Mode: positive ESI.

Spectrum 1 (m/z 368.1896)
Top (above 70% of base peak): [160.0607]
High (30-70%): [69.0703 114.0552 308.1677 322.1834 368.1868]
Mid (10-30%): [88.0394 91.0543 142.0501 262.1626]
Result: Ion C19H30NO4S+, likely [M+H]+ of C19H29NO4S; structure open. tR 231 s.
Peak formulas, by exact mass: 368.1868: C19H30NO4S+ (precursor); 322.1834: C18H28NO2S+ (loss of CH2O2); 308.1677: C17H26NO2S+ (loss of C2H4O2); 262.1626: C16H24NS+; 160.0607: C6H10NO4+; 142.0501: C6H8NO3+; 114.0552: C5H8NO2+; 91.0543: C7H7+; 88.0394: C3H6NO2+; 69.0703: C5H9+

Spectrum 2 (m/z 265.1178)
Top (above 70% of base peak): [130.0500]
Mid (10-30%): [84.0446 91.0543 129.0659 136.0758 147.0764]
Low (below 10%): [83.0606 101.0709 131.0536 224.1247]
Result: Putatively Phenylacetylglutamine (C13H16N2O4, [M+H]+): c1ccccc1CC(=O)NC(CCC(N)=O)C(=O)O. Belongs to Carboxylic acids and derivatives. tR 234 s.
Peak formulas, by exact mass: 147.0764: C5H11N2O3+ (piece *NC(CCC(N)=O)C(=O)O); 136.0758: C8H10NO+ (piece *NC(=O)Cc1ccccc1); 130.0500: C5H8NO3+ (piece *C(CCC(N)=O)C(=O)O); 129.0659: C5H9N2O2+; 101.0709: C4H9N2O+; 91.0543: C7H7+ benzyl/tropylium; 84.0446: C4H6NO+; 83.0606: C4H7N2+

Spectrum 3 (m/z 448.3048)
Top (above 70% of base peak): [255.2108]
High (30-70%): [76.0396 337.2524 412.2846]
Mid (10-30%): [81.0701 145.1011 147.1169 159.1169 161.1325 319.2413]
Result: Composition C26H42NO5+; not identified further. Likely class: Steroids and steroid derivatives. tR 235 s.
Peak formulas, by exact mass: 412.2846: C26H38NO3+ (loss of 2 H2O); 337.2524: C24H33O+; 319.2413: C24H31+; 255.2108: C19H27+; 161.1325: C12H17+; 159.1169: C12H15+; 147.1169: C11H15+; 145.1011: C11H13+; 81.0701: C6H9+; 76.0396: C2H6NO2+

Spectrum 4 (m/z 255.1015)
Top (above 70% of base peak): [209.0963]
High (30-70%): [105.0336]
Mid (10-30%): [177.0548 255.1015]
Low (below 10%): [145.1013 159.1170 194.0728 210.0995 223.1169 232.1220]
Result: Tentative: Ketoprofen (C16H14O3, [M+H]+), CC(C(=O)O)c1cccc(C(=O)c2ccccc2)c1, or a close isomer. Compound class: Benzenoids > Benzene and substituted derivatives. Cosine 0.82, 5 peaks. tR 238 s.
Peak formulas, by exact mass: 255.1015: C16H15O3+ (precursor); 209.0963: C15H13O+ (loss of CH2O2); 177.0548: C10H9O3+ (loss of C6H6); 105.0336: C7H5O+

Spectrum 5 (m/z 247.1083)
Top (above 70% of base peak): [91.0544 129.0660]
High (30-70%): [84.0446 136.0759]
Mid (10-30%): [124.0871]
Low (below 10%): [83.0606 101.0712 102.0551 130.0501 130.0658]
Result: Neutral formula C13H14N2O3 ([M+H]+); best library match Antineoplaston A10, SMILES N1C(=O)CCC(NC(=O)Cc2ccccc2)C1=O. Class: Organic acids and derivatives / Carboxylic acids and derivatives. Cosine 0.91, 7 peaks. tR 241 s.
Peak formulas, by exact mass: 136.0759: C8H10NO+ (piece *NC(=O)Cc1ccccc1); 129.0660: C5H9N2O2+ (piece *NC1CCC(=O)NC1=O); 101.0712: C4H9N2O+; 91.0544: C7H7+ benzyl/tropylium; 84.0446: C4H6NO+; 83.0606: C4H7N2+

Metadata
Sample origin: Homo sapiens
Mass spectrometer: Q Exactive
Study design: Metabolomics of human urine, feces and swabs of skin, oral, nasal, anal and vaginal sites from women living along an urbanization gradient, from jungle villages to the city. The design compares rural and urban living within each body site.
Sample: material: urine; extract: methanol; clinical group: healthy; method: C18 positive ESI, Q Exactive
Data set: Amerindians UrbanizationGradient
